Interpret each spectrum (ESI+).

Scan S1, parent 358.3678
358.3683 100 C22H48NO2+ precursor
341.3615 5
340.3566 60
288.7263 3
273.3004 2
272.2944 51
257.3031 4
256.2997 60 C17H38N+
254.2841 37 C17H36N+
219.9170 2
185.1156 2
92.0247 5
92.0193 4
88.0220 4
85.1017 2
85.0653 19 C5H9O+
71.0863 5 C5H11+
58.0659 42 C3H8N+
57.0706 6 C4H9+
55.0550 5 C4H7+
52.9861 2
Call: The ion is C22H48NO2+. (p = 0.99). tR 592 s.

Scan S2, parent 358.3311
358.3258 3
329.0252 3
316.9322 3
283.3178 10
282.3155 67 C19H40N+ (loss of C2H4O3)
92.0245 9
92.0182 8
88.0220 3
81.9856 2
71.0862 2
58.0659 100 C3H8N+
57.0708 4 C4H9+
Call: The ion is C21H44NO3+. (p = 0.95). tR 643 s.

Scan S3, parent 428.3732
428.3729 100 C25H50NO4+ precursor
352.3557 4
335.3518 2
334.3459 10
298.3095 5
297.3329 1
296.3307 4
282.3156 3 C19H40N+
280.2993 1
204.1227 11 C9H18NO4+
195.0361 1
165.0914 1 C10H13O2+
128.1066 1 C7H14NO+
114.0913 3 C6H12NO+
100.0760 4 C5H10NO+
98.0967 1 C6H12N+
97.1017 1 C7H13+
96.0810 5 C6H10N+
85.1016 2 C6H13+
85.0653 9 C5H9O+
84.0813 3 C5H10N+
83.0860 1 C6H11+
81.0705 1 C6H9+
74.0607 7 C3H8NO+
71.0862 3 C5H11+
71.0497 2 C4H7O+
69.0706 4 C5H9+
67.0547 2 C5H7+
60.0451 7 C2H6NO+
58.0659 3 C3H8N+
57.0707 5 C4H9+
55.0549 1 C4H7+
Call: The ion is C25H50NO4+. (p = 0.95). tR 672 s.

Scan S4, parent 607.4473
607.4393 3
428.3516 4
413.2656 9
217.0177 15
184.0732 5
180.1017 38 C10H14NO2+
133.0857 2
121.0845 3
120.0809 100 C8H10N+
104.1073 3
92.0233 4
89.0603 4
Call: Ion C38H59N2O4+, likely [M+H]+ of C38H58N2O4; structure open. Likely class: Carboxylic acids and derivatives. (p = 0.97). tR 615 s.
Possible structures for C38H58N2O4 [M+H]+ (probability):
- CCCCCCCCCCCCCCCCCCC(=O)NC(Cc1ccccc1)C(=O)NC(Cc1ccccc1)C(=O)OC (in silico), p=8%
- CCCCCCCCCCCCCCCCCCCC(=O)NC(Cc1ccccc1)C(=O)NC(Cc1ccccc1)C(=O)O (in silico), p=4%
- CCCCCC=CCC=CCC=CCC=CCCCCCC(=O)NC(CC(C)C)C(=O)NC(Cc1ccccc1)C(=O)OC (in silico), p=3%
- not listed, p=85%

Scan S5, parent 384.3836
384.3851 100 C24H50NO2+ precursor
333.2339 3
328.1201 3
314.3063 4 C19H40NO2+ (loss of C5H10)
298.3126 4
296.2948 41 C19H38NO+ (loss of C5H12O)
226.2521 4
170.1899 4 C11H24N+
156.1742 4 C10H22N+
142.1585 5 C9H20N+
132.0652 11
128.8343 3
109.1232 3
103.0757 22 C5H11O2+
97.0663 3
92.0198 13
81.0703 7 C6H9+
72.9652 3
71.0860 5 C5H11+
60.0451 6 C2H6NO+
59.0498 3 C3H7O+
58.0659 25 C3H8N+
57.0706 5 C4H9+
Call: The ion is C24H50NO2+. (p = 0.99). tR 613 s.

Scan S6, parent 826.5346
826.5317 21 C46H78NNaO8P+ precursor
808.5856 6
767.4576 5
643.4683 12 C34H69NaO7P+
185.0770 3
184.0732 100
146.9816 24 C2H5NaO4P+
124.9998 9
92.0214 3
86.0970 29 C5H12N+
67.0549 4
60.0816 4 C3H10N+
Call: The ion is C46H78NNaO8P+. Likely class: Glycerophospholipids. This ion alone may not settle the call. (p = 0.98). tR 642 s.

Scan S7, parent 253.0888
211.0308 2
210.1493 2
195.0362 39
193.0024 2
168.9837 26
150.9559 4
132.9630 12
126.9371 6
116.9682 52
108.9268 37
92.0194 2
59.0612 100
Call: No annotation. tR 724 s.

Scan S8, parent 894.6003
894.6002 10 C53H85NO8P+ precursor
184.0730 100 C5H15NO4P+
124.9998 11 C2H6O4P+
104.1073 2
86.0969 21 C5H12N+
Call: Level 4: C53H85NO8P+. tR 600 s.

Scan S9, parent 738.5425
738.5422 9 C42H77NO7P+ precursor
185.0768 3
184.0732 100 C5H15NO4P+
124.9999 10 C2H6O4P+
92.0221 2
86.0970 19 C5H12N+
60.0815 2
Call: ether phosphatidylcholine; PC O-34:5; C42H76NO7P; [M+H]+. tR 672 s.

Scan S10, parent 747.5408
747.5410 100 C41H77N2NaO6P+ precursor
688.4702 37 C38H68NNaO6P+ (loss of C3H9N)
687.3780 4
672.7972 4
565.4785 8
564.4741 77
553.6143 7
552.6069 17
452.7354 4
430.6510 5
272.2070 3
195.0355 4
185.0771 5
184.0734 89
175.8521 3
149.0153 4
147.8238 4
146.9817 35 C2H5NaO4P+
124.9996 5
92.0217 4
89.0608 3
86.0970 67 C5H12N+
83.0609 4 C4H7N2+
81.9262 3
61.9104 3
Call: The ion is C41H77N2NaO6P+. (p = 0.99). tR 607 s.

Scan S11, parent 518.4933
518.4935 100 C34H64NO2+ precursor
500.4826 50 C34H62NO+ (loss of H2O)
294.2562 3
280.2627 43
262.2529 36 C18H32N+
174.9421 3
119.0853 3 C9H11+
109.1013 6 C8H13+
107.0857 4 C8H11+
105.0704 4 C8H9+
100.1125 5 C6H14N+
97.1019 4 C7H13+
95.0857 19 C7H11+
93.9592 3
93.0703 11 C7H9+
92.0241 8
92.0183 5
83.0860 15 C6H11+
82.0658 3 C5H8N+
81.0706 26 C6H9+
79.0547 16 C6H7+
71.0862 5 C5H11+
69.0706 18 C5H9+
67.0550 20 C5H7+
59.0611 15
57.0706 5 C4H9+
55.0551 2 C4H7+
Call: Ion C34H64NO2+, likely [M+H-H2O]+ of C34H65NO3; structure open. (p = 0.91). tR 671 s.

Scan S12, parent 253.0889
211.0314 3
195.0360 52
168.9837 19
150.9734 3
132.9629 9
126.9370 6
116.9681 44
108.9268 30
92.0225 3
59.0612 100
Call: Unknown. tR 651 s.

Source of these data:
Organism: Homo sapiens
Mass spectrometer: Q-Exactive MS
Study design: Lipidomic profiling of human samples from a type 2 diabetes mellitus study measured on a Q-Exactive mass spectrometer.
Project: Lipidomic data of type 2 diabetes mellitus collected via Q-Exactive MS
